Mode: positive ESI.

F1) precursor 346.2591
81.0701 <6> C6H9+ / 93.0700 <4> / 95.0857 <8> C7H11+ / 97.0650 <5> C6H9O+ / 101.0598 <4> / 107.0857 <4> / 109.1014 <5> C8H13+ / 111.0442 <9> C6H7O2+ / 112.0475 <4> / 113.0598 <6> C6H9O2+ / 115.0755 <5> C6H11O2+ / 121.1013 <5> C9H13+ / 125.0599 <5> C7H9O2+ / 129.0548 <6> C6H9O3+ / 135.1169 <7> C10H15+ / 177.1641 <4> C13H21+ / 195.1746 <27> C13H23O+ / 201.1640 <6> C15H21+ / 209.1903 <3> / 211.1485 <5> / 219.1746 <6> C15H23O+ / 229.1592 <4> / 237.1853 <15> C15H25O2+ / 247.1696 <10> C16H23O2+ / 265.1802 <47> C16H25O3+ / 269.2115 <5> C16H29O3+ / 283.1908 <100> C16H27O4+ / 297.2066 <20> C17H29O4+
Call: Ion C18H36NO5+, likely [M+NH4]+ of C18H32O5; structure open. Estimated probability 0.98. RT 629 s.

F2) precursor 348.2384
81.0702 <23> C6H9+ / 83.0494 <17> C5H7O+ / 83.0857 <14> C6H11+ / 95.0856 <21> C7H11+ / 97.0650 <16> C6H9O+ / 101.0599 <34> C5H9O2+ / 109.1013 <13> C8H13+ / 111.0442 <92> C6H7O2+ / 115.0755 <85> C6H11O2+ / 119.0857 <20> C9H11+ / 121.1013 <21> C9H13+ / 129.0548 <100> C6H9O3+ / 129.0912 <35> C7H13O2+ / 137.0963 <13> C9H13O+ / 139.1120 <61> C9H15O+ / 143.0705 <61> C7H11O3+ / 143.1069 <19> C8H15O2+ / 147.0654 <25> C6H11O4+ / 161.0812 <67> C7H13O4+ / 161.1329 <14> C12H17+ / 165.0913 <24> C10H13O2+ / 171.1383 <43> C10H19O2+ / 197.1173 <13> / 207.1383 <28> / 239.1645 <13> C14H23O3+ / 267.1596 <17> C15H23O4+ / 299.1886 <17> / 317.1968 <33> C16H29O6+
Call: Ion C17H34NO6+, likely [M+NH4]+ of C17H30O6; structure open. Likely class: Fatty Acyls. Estimated probability 0.96. RT 619 s.

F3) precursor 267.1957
81.0702 <13> C6H9+ / 93.0700 <6> C7H9+ / 95.0857 <19> C7H11+ / 98.9844 <40> / 107.0856 <9> C8H11+ / 109.0650 <6> C7H9O+ / 109.1014 <12> C8H13+ / 119.0857 <8> C9H11+ / 121.1013 <9> C9H13+ / 123.0806 <6> C8H11O+ / 123.1169 <9> C9H15+ / 133.1013 <7> C10H13+ / 137.0964 <6> C9H13O+ / 137.1327 <34> C10H17+ / 139.1120 <25> C9H15O+ / 147.1171 <9> C11H15+ / 155.0706 <13> C8H11O3+ / 163.1120 <8> C11H15O+ / 165.1277 <100> C11H17O+ / 167.1070 <50> C10H15O2+ / 189.1644 <9> C14H21+ / 193.1224 <10> C12H17O2+ / 207.1746 <12> C14H23O+ / 211.1332 <34> C12H19O3+ / 221.1905 <11> C15H25O+ / 235.1697 <31> C15H23O2+ / 249.1855 <12> C16H25O2+ / 267.1967 <30> C16H27O3+ precursor
Call: Composition C16H27O3+; not identified further. Possibly formed in the source. Estimated probability 1.00. RT 623 s.

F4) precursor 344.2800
81.0702 <23> C6H9+ / 95.0857 <34> C7H11+ / 107.0857 <19> C8H11+ / 109.1014 <100> C8H13+ / 111.1170 <13> C8H15+ / 119.0858 <13> C9H11+ / 121.1014 <24> C9H13+ / 123.1170 <20> C9H15+ / 127.1119 <31> C8H15O+ / 133.1014 <13> C10H13+ / 135.1170 <17> C10H15+ / 139.1119 <24> C9H15O+ / 149.1327 <12> C11H17+ / 155.1069 <23> C9H15O2+ / 165.0913 <34> C10H13O2+ / 167.1069 <81> C10H15O2+ / 173.1176 <20> C9H17O3+ / 231.2109 <14> C17H27+ / 245.1541 <19> / 249.1856 <21> C16H25O2+ / 249.2220 <15> C17H29O+ / 263.1647 <16> / 277.1808 <21> / 277.2170 <41> C18H29O2+ / 295.1912 <25> / 295.2277 <28> C18H31O3+ / 309.2430 <16> C19H33O3+ / 327.0786 <27>
Call: Ion C19H38NO4+, likely [M+NH4]+ of C19H34O4; structure open. Estimated probability 0.99. RT 617 s.

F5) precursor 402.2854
81.0702 <24> C6H9+ / 93.0700 <18> C7H9+ / 95.0856 <34> C7H11+ / 101.0598 <24> C5H9O2+ / 107.0856 <19> C8H11+ / 109.1013 <21> C8H13+ / 115.0391 <13> C5H7O3+ / 119.0856 <15> C9H11+ / 121.1013 <32> C9H13+ / 123.1168 <12> C9H15+ / 133.1014 <17> C10H13+ / 135.1169 <21> C10H15+ / 137.0963 <12> C9H13O+ / 139.1118 <13> C9H15O+ / 145.1013 <12> C11H13+ / 147.1170 <13> C11H15+ / 217.1424 <12> / 257.1905 <18> C18H25O+ / 275.2008 <55> C18H27O2+ / 285.1853 <21> C19H25O2+ / 293.2113 <13> C18H29O3+ / 303.1958 <100> C19H27O3+ / 307.2271 <27> C19H31O3+ / 317.2112 <12> C20H29O3+ / 317.2480 <13> / 321.2062 <46> C19H29O4+ / 335.2222 <67> C20H31O4+ / 353.2331 <20> C20H33O5+
Call: Ion C21H40NO6+, likely [M+NH4]+ of C21H36O6; structure open. Estimated probability 0.99. RT 617 s.

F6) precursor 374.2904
81.0702 <43> C6H9+ / 83.0858 <28> C6H11+ / 93.0700 <23> C7H9+ / 95.0857 <70> C7H11+ / 97.1013 <41> C7H13+ / 99.0806 <25> C6H11O+ / 107.0857 <33> C8H11+ / 109.1013 <91> C8H13+ / 111.0443 <23> C6H7O2+ / 121.1013 <36> C9H13+ / 123.1169 <38> C9H15+ / 125.0962 <37> C8H13O+ / 135.1170 <28> C10H15+ / 137.0962 <27> C9H13O+ / 143.1069 <22> C8H15O2+ / 149.1328 <25> C11H17+ / 155.1069 <27> C9H15O2+ / 171.1022 <30> C9H15O3+ / 189.1125 <24> C9H17O4+ / 233.1540 <33> / 261.2218 <27> C18H29O+ / 265.1812 <26> / 279.2322 <100> C18H31O2+ / 289.2165 <45> C19H29O2+ / 293.1762 <25> / 307.2268 <76> C19H31O3+ / 325.2018 <25> / 325.2391 <78>
Call: Ion C20H40NO5+, likely [M+NH4]+ of C20H36O5; structure open. Estimated probability 0.97. RT 628 s.

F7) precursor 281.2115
81.0701 <33> C6H9+ / 83.0857 <15> C6H11+ / 93.0701 <18> C7H9+ / 95.0857 <48> C7H11+ / 107.0857 <20> C8H11+ / 109.1013 <35> C8H13+ / 115.0391 <16> C5H7O3+ / 119.0857 <21> C9H11+ / 121.1013 <25> C9H13+ / 123.0806 <15> C8H11O+ / 123.1169 <17> C9H15+ / 133.1013 <24> C10H13+ / 135.1170 <18> C10H15+ / 137.0599 <18> C8H9O2+ / 147.1170 <26> C11H15+ / 161.1328 <18> C12H17+ / 165.0913 <30> C10H13O2+ / 175.0757 <15> / 189.1276 <20> / 203.1800 <21> C15H23+ / 207.1382 <38> C13H19O2+ / 221.1906 <21> C15H25O+ / 231.1748 <15> C16H23O+ / 249.1489 <44> / 249.1851 <100> C16H25O2+ / 253.2166 <29> C16H29O2+ / 263.2010 <16> C17H27O2+ / 281.2115 <84> C17H29O3+ precursor
Call: Composition C17H29O3+; not identified further. Estimated probability 1.00. RT 624 s.

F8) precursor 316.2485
79.0544 <2> / 81.0701 <4> / 83.0857 <3> / 95.0856 <4> C7H11+ / 97.1013 <3> / 106.0863 <3> / 107.0856 <3> / 109.1012 <4> / 119.0856 <3> / 121.1013 <3> / 123.1169 <3> / 133.1013 <6> C10H13+ / 135.1169 <2> / 137.0962 <3> / 147.1169 <8> C11H15+ / 151.1118 <4> C10H15O+ / 165.1275 <5> C11H17O+ / 203.1796 <17> C15H23+ / 213.1640 <6> C16H21+ / 221.1903 <18> C15H25O+ / 231.1746 <11> C16H23O+ / 239.2008 <4> / 249.1852 <100> C16H25O2+ / 253.2165 <2> / 267.1957 <39> C16H27O3+ / 281.2114 <13> C17H29O3+ / 285.2063 <19> C16H29O4+ / 299.2220 <7> C17H31O4+
Call: Composition C17H34NO4+; not identified further. Estimated probability 1.00. RT 626 s.

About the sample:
Instrument: Q Exactive
Study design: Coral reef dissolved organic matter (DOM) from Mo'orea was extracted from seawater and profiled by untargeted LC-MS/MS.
Method: Q Exactive LC-MS/MS, PPL extract
Run type: standard
Study: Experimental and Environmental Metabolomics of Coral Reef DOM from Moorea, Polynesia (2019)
